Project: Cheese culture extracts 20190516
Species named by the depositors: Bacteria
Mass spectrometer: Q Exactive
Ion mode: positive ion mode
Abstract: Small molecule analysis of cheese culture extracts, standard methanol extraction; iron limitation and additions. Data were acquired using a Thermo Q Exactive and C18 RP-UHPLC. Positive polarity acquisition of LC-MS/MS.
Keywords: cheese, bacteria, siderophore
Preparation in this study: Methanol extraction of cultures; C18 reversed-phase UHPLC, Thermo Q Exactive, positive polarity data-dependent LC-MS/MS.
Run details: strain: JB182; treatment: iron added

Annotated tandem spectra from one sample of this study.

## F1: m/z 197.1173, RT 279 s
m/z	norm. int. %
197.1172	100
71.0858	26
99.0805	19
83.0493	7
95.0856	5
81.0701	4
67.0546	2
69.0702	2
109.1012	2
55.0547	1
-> Ion formula C11H17O3+; adduct and structure open. Confidence 1.00.
Annotated peaks: 197.1172 precursor; 109.1012 C8H13+ (loss of C3H4O3); 99.0805 C6H11O+ (loss of C5H6O2); 95.0856 C7H11+; 83.0493 C5H7O+; 81.0701 C6H9+; 71.0858 C5H11+; 69.0702 C5H9+; 67.0546 C5H7+; 55.0547 C4H7+

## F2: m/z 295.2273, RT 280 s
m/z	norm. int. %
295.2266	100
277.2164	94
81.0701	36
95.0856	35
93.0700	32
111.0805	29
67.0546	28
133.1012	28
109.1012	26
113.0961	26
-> Ion formula C18H31O3+; adduct and structure open. Confidence 1.00.
Annotated peaks: 295.2266 precursor; 277.2164 C18H29O2+ (loss of H2O); 133.1012 C10H13+; 113.0961 C7H13O+; 111.0805 C7H11O+; 109.1012 C8H13+; 95.0856 C7H11+; 93.0700 C7H9+; 81.0701 C6H9+; 67.0546 C5H7+

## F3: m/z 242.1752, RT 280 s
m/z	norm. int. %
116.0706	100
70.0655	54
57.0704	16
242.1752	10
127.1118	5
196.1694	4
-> Ion C13H24NO3+, likely [M+H]+ of C13H23NO3; structure open. Likely class: Carboxylic acids and derivatives. Confidence 0.98.
Candidates for C13H23NO3 [M+H]+, with the chance of each: CC(C)CCCCC(=O)N1CCCC1C(=O)O (in silico), p=12%; CCC(C)CCCC(=O)N1CCCC1C(=O)O (in silico), p=3%; something else, p=85%
Annotated peaks: 242.1752 precursor; 196.1694 C12H22NO+ (loss of CH2O2); 127.1118 C8H15O+; 116.0706 C5H10NO2+; 70.0655 C4H8N+; 57.0704 C4H9+

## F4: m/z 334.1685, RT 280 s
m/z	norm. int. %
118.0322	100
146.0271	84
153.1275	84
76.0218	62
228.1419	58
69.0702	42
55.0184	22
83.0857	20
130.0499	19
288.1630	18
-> Ion C15H28NO5S+, likely [M+H]+ of C15H27NO5S; structure open. Likely class: Carboxylic acids and derivatives. Confidence 0.99.
Candidates for C15H27NO5S [M+H]+, with the chance of each: CCCCCCCC(CC(=O)O)SCC(NC(C)=O)C(=O)O (in silico), p=11%; CCCCCCCC(O)CC(=O)SCC(NC(C)=O)C(=O)O (in silico), p=4%; something else, p=85%
Annotated peaks: 288.1630 C14H26NO3S+ (loss of CH2O2); 228.1419 C12H22NOS+; 153.1275 C10H17O+; 146.0271 C5H8NO2S+; 130.0499 C5H8NO3+; 118.0322 C4H8NOS+; 83.0857 C6H11+; 76.0218 C2H6NS+; 69.0702 C5H9+; 55.0184 C3H3O+

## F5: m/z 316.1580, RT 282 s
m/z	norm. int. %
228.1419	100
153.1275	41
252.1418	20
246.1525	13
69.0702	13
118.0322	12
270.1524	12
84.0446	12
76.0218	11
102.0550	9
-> Ion formula C15H26NO4S+; adduct and structure open. Likely class: Carboxylic acids and derivatives. Confidence 0.95.
Annotated peaks: 270.1524 C14H24NO2S+ (loss of CH2O2); 252.1418 C14H22NOS+ (loss of CH2O2 + H2O); 246.1525 C12H24NO2S+ (loss of C3H2O2); 228.1419 C12H22NOS+ (loss of C3H4O3); 153.1275 C10H17O+; 118.0322 C4H8NOS+; 102.0550 C4H8NO2+; 84.0446 C4H6NO+; 76.0218 C2H6NS+; 69.0702 C5H9+

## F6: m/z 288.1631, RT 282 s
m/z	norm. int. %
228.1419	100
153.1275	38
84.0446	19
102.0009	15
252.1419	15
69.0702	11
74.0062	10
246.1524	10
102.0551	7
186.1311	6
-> Ion formula C14H26NO3S+; adduct and structure open. Confidence 0.99.
Annotated peaks: 252.1419 C14H22NOS+ (loss of 2 H2O); 246.1524 C12H24NO2S+ (loss of C2H2O); 228.1419 C12H22NOS+ (loss of C2H4O2); 186.1311 C10H20NS+; 153.1275 C10H17O+; 102.0551 C4H8NO2+; 102.0009 C3H4NOS+; 84.0446 C4H6NO+; 74.0062 C2H4NS+; 69.0702 C5H9+

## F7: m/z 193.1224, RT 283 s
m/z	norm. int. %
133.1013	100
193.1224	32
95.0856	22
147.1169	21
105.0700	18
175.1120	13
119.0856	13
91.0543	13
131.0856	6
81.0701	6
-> Ion formula C12H17O2+; adduct and structure open. Confidence 1.00.
Annotated peaks: 193.1224 precursor; 175.1120 C12H15O+ (loss of H2O); 147.1169 C11H15+ (loss of CH2O2); 133.1013 C10H13+ (loss of C2H4O2); 131.0856 C10H11+ (loss of C2H6O2); 119.0856 C9H11+ (loss of C3H6O2); 105.0700 C8H9+ (loss of C4H8O2); 95.0856 C7H11+ (loss of C5H6O2); 91.0543 C7H7+; 81.0701 C6H9+

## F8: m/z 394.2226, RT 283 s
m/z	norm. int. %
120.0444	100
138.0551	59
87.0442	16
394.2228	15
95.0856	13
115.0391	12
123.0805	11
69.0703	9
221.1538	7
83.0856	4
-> Ion C21H32NO6+, likely [M+H]+ of C21H31NO6; structure open. Confidence 0.93.
Annotated peaks: 394.2228 precursor; 221.1538 C14H21O2+; 138.0551 C7H8NO2+; 123.0805 C8H11O+; 120.0444 C7H6NO+; 115.0391 C5H7O3+; 95.0856 C7H11+; 87.0442 C4H7O2+; 83.0856 C6H11+; 69.0703 C5H9+

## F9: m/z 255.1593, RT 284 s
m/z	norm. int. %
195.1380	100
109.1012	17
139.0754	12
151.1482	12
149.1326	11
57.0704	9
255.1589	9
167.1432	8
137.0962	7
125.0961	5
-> Ion formula C14H23O4+; adduct and structure open. Confidence 0.99.
Annotated peaks: 255.1589 precursor; 195.1380 C12H19O2+ (loss of C2H4O2); 167.1432 C11H19O+ (loss of C3H4O3); 151.1482 C11H19+; 149.1326 C11H17+; 139.0754 C8H11O2+; 137.0962 C9H13O+; 125.0961 C8H13O+; 109.1012 C8H13+; 57.0704 C4H9+

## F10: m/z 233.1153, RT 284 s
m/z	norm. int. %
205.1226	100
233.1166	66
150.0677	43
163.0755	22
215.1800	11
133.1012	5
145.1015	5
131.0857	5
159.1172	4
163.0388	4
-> Not annotated.

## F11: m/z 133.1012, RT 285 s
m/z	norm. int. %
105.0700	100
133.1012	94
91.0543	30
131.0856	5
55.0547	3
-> Ion formula C10H13+; adduct and structure open. Possibly formed in the source. Confidence 1.00.
Annotated peaks: 133.1012 precursor; 105.0700 C8H9+ (loss of C2H4); 91.0543 C7H7+ (loss of C3H6)

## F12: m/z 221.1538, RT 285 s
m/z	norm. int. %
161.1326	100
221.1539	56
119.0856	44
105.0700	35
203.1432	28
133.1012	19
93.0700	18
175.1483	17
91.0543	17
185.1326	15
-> Ion formula C14H21O2+; adduct and structure open. Confidence 1.00.
Annotated peaks: 221.1539 precursor; 203.1432 C14H19O+ (loss of H2O); 185.1326 C14H17+ (loss of 2 H2O); 175.1483 C13H19+ (loss of CH2O2); 161.1326 C12H17+ (loss of C2H4O2); 133.1012 C10H13+ (loss of C4H8O2); 119.0856 C9H11+; 105.0700 C8H9+; 93.0700 C7H9+; 91.0543 C7H7+

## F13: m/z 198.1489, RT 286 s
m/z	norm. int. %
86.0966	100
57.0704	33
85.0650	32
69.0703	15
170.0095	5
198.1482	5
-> Ion formula C11H20NO2+; adduct and structure open. Likely class: Carboxylic acids and derivatives. Confidence 1.00.
Annotated peaks: 198.1482 precursor; 86.0966 C5H12N+; 85.0650 C5H9O+; 69.0703 C5H9+; 57.0704 C4H9+

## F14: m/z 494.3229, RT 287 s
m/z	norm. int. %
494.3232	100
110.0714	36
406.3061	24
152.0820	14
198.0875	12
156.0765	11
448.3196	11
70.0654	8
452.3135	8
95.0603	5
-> Ion C26H44N3O6+, likely [M+H]+ of C26H43N3O6; structure open. Likely class: Carboxylic acids and derivatives. Confidence 0.91.
Candidates for C26H43N3O6 [M+H]+, with the chance of each: CC(=O)N(C(=O)CCCCCCCCCCCCCCCCC(=O)O)C(Cc1cnc[nH]1)C(=O)O (in silico), p=17%; something else, p=83%
Annotated peaks: 494.3232 precursor; 406.3061 C23H40N3O3+ (loss of C3H4O3); 198.0875 C8H12N3O3+; 156.0765 C6H10N3O2+; 152.0820 C7H10N3O+; 110.0714 C5H8N3+; 95.0603 C5H7N2+; 70.0654 C4H8N+

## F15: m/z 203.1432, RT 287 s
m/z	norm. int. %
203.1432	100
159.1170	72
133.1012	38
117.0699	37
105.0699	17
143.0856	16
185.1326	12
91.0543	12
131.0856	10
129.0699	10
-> Ion formula C14H19O+; adduct and structure open. Confidence 1.00.
Annotated peaks: 203.1432 precursor; 185.1326 C14H17+ (loss of H2O); 159.1170 C12H15+ (loss of C2H4O); 143.0856 C11H11+ (loss of C3H8O); 133.1012 C10H13+ (loss of C4H6O); 131.0856 C10H11+ (loss of C4H8O); 129.0699 C10H9+ (loss of C4H10O); 117.0699 C9H9+ (loss of C5H10O); 105.0699 C8H9+ (loss of C6H10O); 91.0543 C7H7+

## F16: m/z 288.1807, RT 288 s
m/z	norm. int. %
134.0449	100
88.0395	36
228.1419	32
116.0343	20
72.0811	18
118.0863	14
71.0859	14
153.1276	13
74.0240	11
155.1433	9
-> Ion C14H26NO5+, likely [M+H]+ of C14H25NO5; structure open. Likely class: Carboxylic acids and derivatives. Confidence 0.98.
Candidates for C14H25NO5 [M+H]+, with the chance of each: Asp-C10:0, CCCCCCCCCC(=O)NC(CC(=O)O)C(=O)O, p=30%; something else, p=70%
Annotated peaks: 155.1433 C10H19O+; 153.1276 C10H17O+; 134.0449 C4H8NO4+; 118.0863 C5H12NO2+; 116.0343 C4H6NO3+; 88.0395 C3H6NO2+; 74.0240 C2H4NO2+; 72.0811 C4H10N+; 71.0859 C5H11+

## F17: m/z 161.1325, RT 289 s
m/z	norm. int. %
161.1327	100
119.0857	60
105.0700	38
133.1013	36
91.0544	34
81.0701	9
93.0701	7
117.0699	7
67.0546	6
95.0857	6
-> Ion formula C12H17+; adduct and structure open. Confidence 0.99. May be an in-source fragment of F12.
Annotated peaks: 161.1327 precursor; 133.1013 C10H13+ (loss of C2H4); 119.0857 C9H11+ (loss of C3H6); 117.0699 C9H9+ (loss of C3H8); 105.0700 C8H9+ (loss of C4H8); 95.0857 C7H11+ (loss of C5H6); 93.0701 C7H9+ (loss of C5H8); 91.0544 C7H7+ (loss of C5H10); 81.0701 C6H9+ (loss of C6H8); 67.0546 C5H7+ (loss of C7H10)

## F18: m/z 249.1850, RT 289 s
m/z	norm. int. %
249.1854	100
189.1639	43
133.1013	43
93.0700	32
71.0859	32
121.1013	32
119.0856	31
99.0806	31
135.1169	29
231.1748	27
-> Ion formula C16H25O2+; adduct and structure open. Confidence 1.00.
Annotated peaks: 249.1854 precursor; 231.1748 C16H23O+ (loss of H2O); 189.1639 C14H21+ (loss of C2H4O2); 135.1169 C10H15+; 133.1013 C10H13+; 121.1013 C9H13+; 119.0856 C9H11+; 99.0806 C6H11O+; 93.0700 C7H9+; 71.0859 C5H11+

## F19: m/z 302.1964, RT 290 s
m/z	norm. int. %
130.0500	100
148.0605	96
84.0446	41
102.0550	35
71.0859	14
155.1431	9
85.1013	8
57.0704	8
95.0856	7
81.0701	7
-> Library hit: Glu-C10:0; C15H27NO5; [M+H]+; CCCCCCCCCC(=O)NC(CCC(=O)O)C(=O)O. No standard was run, so an isomer is possible.
Annotated peaks: 155.1431 C10H19O+ (*C(=O)CCCCCCCCC); 148.0605 C5H10NO4+ (*NC(CCC(=O)O)C(=O)O); 130.0500 C5H8NO3+; 102.0550 C4H8NO2+; 95.0856 C7H11+; 85.1013 C6H13+ (*CCCCCC); 84.0446 C4H6NO+; 81.0701 C6H9+; 71.0859 C5H11+ (*CCCCC); 57.0704 C4H9+ (*CCCC)

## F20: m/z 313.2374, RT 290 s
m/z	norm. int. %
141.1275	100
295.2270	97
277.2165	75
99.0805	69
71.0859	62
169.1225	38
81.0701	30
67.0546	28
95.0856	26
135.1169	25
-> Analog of FA 18:2;O; mass difference +15.9949, +O. So [M+H]+ of C18H32O4. Probably an extra oxygen (hydroxylated or oxidized form); the site is not known. The link is tentative.
Annotated peaks: 295.2270 C18H31O3+ (loss of H2O); 277.2165 C18H29O2+ (loss of 2 H2O); 169.1225 C10H17O2+; 135.1169 C10H15+; 99.0805 C6H11O+; 95.0856 C7H11+; 81.0701 C6H9+; 71.0859 C5H11+; 67.0546 C5H7+

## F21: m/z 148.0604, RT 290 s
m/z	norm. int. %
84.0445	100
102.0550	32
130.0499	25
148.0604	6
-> Level 2: glutamic acid | C5H9NO4 | [M+H]+ | NC(CCC(=O)O)C(=O)O Stereochemistry is not determined. Compound class: Carboxylic acids and derivatives. Possibly an in-source product of F19.
Annotated peaks: 148.0604 precursor; 130.0499 C5H8NO3+ (loss of H2O); 102.0550 C4H8NO2+ (loss of CH2O2); 84.0445 C4H6NO+ (loss of CH2O2 + H2O)

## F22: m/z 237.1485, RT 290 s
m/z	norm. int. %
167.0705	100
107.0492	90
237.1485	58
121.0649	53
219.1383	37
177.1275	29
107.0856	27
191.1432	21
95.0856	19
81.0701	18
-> Ion C14H21O3+, likely [M+H]+ of C14H20O3; structure open. Confidence 0.74.
Annotated peaks: 237.1485 precursor; 219.1383 C14H19O2+ (loss of H2O); 191.1432 C13H19O+ (loss of CH2O2); 177.1275 C12H17O+ (loss of C2H4O2); 167.0705 C9H11O3+ (loss of C5H10); 121.0649 C8H9O+; 107.0856 C8H11+; 107.0492 C7H7O+; 95.0856 C7H11+; 81.0701 C6H9+

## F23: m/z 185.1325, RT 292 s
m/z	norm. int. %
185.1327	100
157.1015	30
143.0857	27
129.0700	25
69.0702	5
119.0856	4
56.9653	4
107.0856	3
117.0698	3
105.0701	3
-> Ion formula C14H17+; adduct and structure open. Confidence 1.00.
Annotated peaks: 185.1327 precursor; 157.1015 C12H13+ (loss of C2H4); 143.0857 C11H11+ (loss of C3H6); 129.0700 C10H9+ (loss of C4H8); 119.0856 C9H11+ (loss of C5H6); 117.0698 C9H9+ (loss of C5H8); 107.0856 C8H11+ (loss of C6H6); 105.0701 C8H9+ (loss of C6H8); 69.0702 C5H9+

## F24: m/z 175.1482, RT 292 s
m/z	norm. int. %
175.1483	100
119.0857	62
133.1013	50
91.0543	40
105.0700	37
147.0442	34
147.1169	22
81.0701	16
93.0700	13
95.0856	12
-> Ion formula C13H19+; adduct and structure open. Confidence 1.00.
Candidates for C13H20O [M+H-H2O]+, with the chance of each: 2,5,5-trimethyl-1,3,6,7-tetrahydronaphthalen-2-ol, CC1(O)CC=C2C(=CCCC2(C)C)C1, p=12%; CC1=CC2=CC(O)CC(C)(C)C2CC1 (in silico), p=3%; something else, p=85%
Annotated peaks: 175.1483 precursor; 147.1169 C11H15+ (loss of C2H4); 133.1013 C10H13+ (loss of C3H6); 119.0857 C9H11+ (loss of C4H8); 105.0700 C8H9+ (loss of C5H10); 95.0856 C7H11+ (loss of C6H8); 93.0700 C7H9+ (loss of C6H10); 91.0543 C7H7+ (loss of C6H12); 81.0701 C6H9+ (loss of C7H10)

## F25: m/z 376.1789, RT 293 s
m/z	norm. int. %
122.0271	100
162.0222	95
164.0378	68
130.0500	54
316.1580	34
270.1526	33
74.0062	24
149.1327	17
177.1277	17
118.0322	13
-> Ion C17H30NO6S+, likely [M+H]+ of C17H29NO6S; structure open. Likely class: Carboxylic acids and derivatives. Confidence 0.95.
Candidates for C17H29NO6S [M+H]+, with the chance of each: CC(=O)NC(CSC1CC(=O)OC1CCCCCCC(C)O)C(=O)O (in silico), p=12%; something else, p=88%
Annotated peaks: 316.1580 C15H26NO4S+ (loss of C2H4O2); 270.1526 C14H24NO2S+; 177.1277 C12H17O+; 164.0378 C5H10NO3S+; 162.0222 C5H8NO3S+; 149.1327 C11H17+; 130.0500 C5H8NO3+; 122.0271 C3H8NO2S+; 118.0322 C4H8NOS+; 74.0062 C2H4NS+

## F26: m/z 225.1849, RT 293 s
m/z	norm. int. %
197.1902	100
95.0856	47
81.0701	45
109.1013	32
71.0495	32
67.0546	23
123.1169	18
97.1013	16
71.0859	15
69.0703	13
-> Ion formula C14H25O2+; adduct and structure open. Likely class: Fatty Acyls. Confidence 1.00.
Annotated peaks: 197.1902 C13H25O+ (loss of CO); 123.1169 C9H15+; 109.1013 C8H13+; 97.1013 C7H13+; 95.0856 C7H11+; 81.0701 C6H9+; 71.0859 C5H11+; 71.0495 C4H7O+; 69.0703 C5H9+; 67.0546 C5H7+

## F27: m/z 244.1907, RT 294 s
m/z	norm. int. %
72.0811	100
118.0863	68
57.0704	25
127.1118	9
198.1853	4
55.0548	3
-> Ion C13H26NO3+, likely [M+H]+ of C13H25NO3; structure open. Likely class: Carboxylic acids and derivatives. Confidence 1.00.
Candidates for C13H25NO3 [M+H]+, with the chance of each: 2-(octanoylamino)pentanoic acid, CCCCCCCC(=O)NC(CCC)C(=O)O, p=43%; Val-C8:0, CCCCCCCC(=O)NC(C(=O)O)C(C)C, p=11%; something else, p=46%
Annotated peaks: 127.1118 C8H15O+; 118.0863 C5H12NO2+; 72.0811 C4H10N+; 57.0704 C4H9+

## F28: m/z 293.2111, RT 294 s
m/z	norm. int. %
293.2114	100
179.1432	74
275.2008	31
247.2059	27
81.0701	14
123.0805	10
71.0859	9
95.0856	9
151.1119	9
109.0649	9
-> Ion formula C18H29O3+; adduct and structure open. Confidence 1.00.
Annotated peaks: 293.2114 precursor; 275.2008 C18H27O2+ (loss of H2O); 247.2059 C17H27O+ (loss of CH2O2); 179.1432 C12H19O+; 151.1119 C10H15O+; 123.0805 C8H11O+; 109.0649 C7H9O+; 95.0856 C7H11+; 81.0701 C6H9+; 71.0859 C5H11+

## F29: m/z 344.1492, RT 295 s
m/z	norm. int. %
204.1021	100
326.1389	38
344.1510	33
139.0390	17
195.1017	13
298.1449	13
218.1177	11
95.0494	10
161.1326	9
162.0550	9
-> Ion formula C19H22NO5+; adduct and structure open. Confidence 0.99.
Annotated peaks: 344.1510 precursor; 326.1389 C19H20NO4+ (loss of H2O); 298.1449 C18H20NO3+ (loss of CH2O2); 218.1177 C13H16NO2+; 204.1021 C12H14NO2+; 195.1017 C11H15O3+; 162.0550 C9H8NO2+; 161.1326 C12H17+; 139.0390 C7H7O3+; 95.0494 C6H7O+

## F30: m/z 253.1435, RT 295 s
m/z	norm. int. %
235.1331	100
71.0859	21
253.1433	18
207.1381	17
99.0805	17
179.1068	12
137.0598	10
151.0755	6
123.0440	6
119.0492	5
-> Ion C14H21O4+, likely [M+H]+ of C14H20O4; structure open. Confidence 0.97.
Annotated peaks: 253.1433 precursor; 235.1331 C14H19O3+ (loss of H2O); 207.1381 C13H19O2+ (loss of CH2O2); 179.1068 C11H15O2+ (loss of C3H6O2); 151.0755 C9H11O2+; 137.0598 C8H9O2+; 123.0440 C7H7O2+; 119.0492 C8H7O+; 99.0805 C6H11O+; 71.0859 C5H11+

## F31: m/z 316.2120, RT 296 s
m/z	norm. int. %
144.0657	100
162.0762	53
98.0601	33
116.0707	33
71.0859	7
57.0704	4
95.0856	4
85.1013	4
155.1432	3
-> [M+H]+, C16H29NO5, CCCCCCCCCC(=O)NC(CCCC(=O)O)C(=O)O, aminoadipic-acid-C10:0 [level 2].
Annotated peaks: 162.0762 C6H12NO4+ (*NC(CCCC(=O)O)C(=O)O); 155.1432 C10H19O+ (*C(=O)CCCCCCCCC); 144.0657 C6H10NO3+; 116.0707 C5H10NO2+; 98.0601 C5H8NO+; 95.0856 C7H11+; 85.1013 C6H13+ (*CCCCCC); 71.0859 C5H11+ (*CCCCC); 57.0704 C4H9+ (*CCCC)

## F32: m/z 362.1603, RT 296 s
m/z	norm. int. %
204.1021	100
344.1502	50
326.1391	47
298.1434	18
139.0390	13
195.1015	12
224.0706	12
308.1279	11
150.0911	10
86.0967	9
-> Ion C19H24NO6+, likely [M+H]+ of C19H23NO6; structure open. Confidence 0.91.
Candidates for C19H23NO6 [M+H]+, with the chance of each: CC1CC(C)C2(O)CC(=NO2)C2CC3OC4=C(C(=O)OC42CC3C)C1=O (in silico), p=14%; CC(C)C(CC(=O)C(=O)Cc1ccco1)C(=O)CC1CCNC(=O)C1=O, p=3%; something else, p=83%
Annotated peaks: 344.1502 C19H22NO5+ (loss of H2O); 326.1391 C19H20NO4+ (loss of 2 H2O); 308.1279 C19H18NO3+ (loss of 3 H2O); 298.1434 C18H20NO3+ (loss of CH2O2 + H2O); 204.1021 C12H14NO2+; 195.1015 C11H15O3+; 150.0911 C9H12NO+; 139.0390 C7H7O3+; 86.0967 C5H12N+

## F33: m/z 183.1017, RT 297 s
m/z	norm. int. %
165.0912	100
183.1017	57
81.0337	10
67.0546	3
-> Ion C10H15O3+, likely [M+H]+ of C10H14O3; structure open. Confidence 0.97.
Annotated peaks: 183.1017 precursor; 165.0912 C10H13O2+ (loss of H2O); 81.0337 C5H5O+

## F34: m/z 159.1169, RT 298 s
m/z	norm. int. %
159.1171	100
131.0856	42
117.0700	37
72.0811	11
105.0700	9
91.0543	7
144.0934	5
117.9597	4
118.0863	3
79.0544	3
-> Ion formula C12H15+; adduct and structure open. Confidence 1.00.
Annotated peaks: 159.1171 precursor; 144.0934 C11H12+•; 131.0856 C10H11+ (loss of C2H4); 117.0700 C9H9+ (loss of C3H6); 105.0700 C8H9+ (loss of C4H6); 91.0543 C7H7+ (loss of C5H8); 79.0544 C6H7+ (loss of C6H8)

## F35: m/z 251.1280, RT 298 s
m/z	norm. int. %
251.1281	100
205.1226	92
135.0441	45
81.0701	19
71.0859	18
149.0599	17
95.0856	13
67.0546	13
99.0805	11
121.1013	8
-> Ion C14H19O4+, likely [M+H]+ of C14H18O4; structure open. Confidence 0.86.
Annotated peaks: 251.1281 precursor; 205.1226 C13H17O2+ (loss of CH2O2); 149.0599 C9H9O2+; 135.0441 C8H7O2+; 121.1013 C9H13+; 99.0805 C6H11O+; 95.0856 C7H11+; 81.0701 C6H9+; 71.0859 C5H11+; 67.0546 C5H7+

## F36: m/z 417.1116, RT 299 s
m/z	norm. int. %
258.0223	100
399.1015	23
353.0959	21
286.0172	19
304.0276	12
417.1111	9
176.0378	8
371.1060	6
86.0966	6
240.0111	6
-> Tentative composition C20H21N2O6S+. Confidence 0.58.
Annotated peaks: 417.1111 precursor; 399.1015 C20H19N2O5S+ (loss of H2O); 371.1060 C19H19N2O4S+ (loss of CH2O2); 353.0959 C19H17N2O3S+ (loss of CH2O2 + H2O); 304.0276 C14H10NO5S+; 286.0172 C14H8NO4S+; 258.0223 C13H8NO3S+; 176.0378 C6H10NO3S+; 86.0966 C5H12N+

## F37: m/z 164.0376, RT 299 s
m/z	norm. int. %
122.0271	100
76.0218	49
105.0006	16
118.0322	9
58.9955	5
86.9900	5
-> C5H9NO3S, seen as [M+H]+. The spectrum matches N-acetyl-l-cysteine, CC(O)=NC(CS)C(=O)O (MSI level 2). A positional isomer or stereoisomer could give the same spectrum. (Carboxylic acids and derivatives).
Annotated peaks: 122.0271 C3H8NO2S+ (loss of C2H2O); 118.0322 C4H8NOS+ (loss of CH2O2); 105.0006 C3H5O2S+ (loss of C2H5NO); 86.9900 C3H3OS+ (loss of C2H7NO2); 76.0218 C2H6NS+ (loss of C3H4O3); 58.9955 C2H3S+

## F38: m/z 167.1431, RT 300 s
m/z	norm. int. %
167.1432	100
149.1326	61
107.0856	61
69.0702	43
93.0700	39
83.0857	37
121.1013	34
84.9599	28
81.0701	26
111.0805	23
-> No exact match. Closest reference: Citronellic acid, CC(C)=CCCC(C)CC(=O)O ([M+H-H2O]+ 153.1274), shifted by +14.0157 (+CH2). Ion formula C11H19O+. Probably one more CH2 (methylated form or homolog); the site is not known. The formula is firmer than the structure.
Annotated peaks: 167.1432 precursor; 149.1326 C11H17+ (loss of H2O); 121.1013 C9H13+ (loss of C2H6O); 111.0805 C7H11O+ (loss of C4H8); 107.0856 C8H11+ (loss of C3H8O); 93.0700 C7H9+ (loss of C4H10O); 83.0857 C6H11+ (loss of C5H8O); 81.0701 C6H9+ (loss of C5H10O); 69.0702 C5H9+ (loss of C6H10O)
